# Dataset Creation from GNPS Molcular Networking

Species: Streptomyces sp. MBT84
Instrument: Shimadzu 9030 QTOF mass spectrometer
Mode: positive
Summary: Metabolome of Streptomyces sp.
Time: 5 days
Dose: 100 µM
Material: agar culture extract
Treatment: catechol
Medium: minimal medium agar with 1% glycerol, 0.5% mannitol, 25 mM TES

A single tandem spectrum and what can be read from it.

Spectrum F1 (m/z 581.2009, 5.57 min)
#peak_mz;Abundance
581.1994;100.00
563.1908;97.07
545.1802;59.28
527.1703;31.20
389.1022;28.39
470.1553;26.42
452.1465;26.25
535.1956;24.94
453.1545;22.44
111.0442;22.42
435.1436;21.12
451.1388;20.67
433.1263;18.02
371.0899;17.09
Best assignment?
Assigned ions: 563.1908 C31H31O10+, 545.1802 C31H29O9+, 535.1956 C30H31O9+, 527.1703 C31H27O8+, 453.1545 C25H25O8+, 389.1022 C23H17O6+. Best ion formula, uncertain: C31H33O11+.
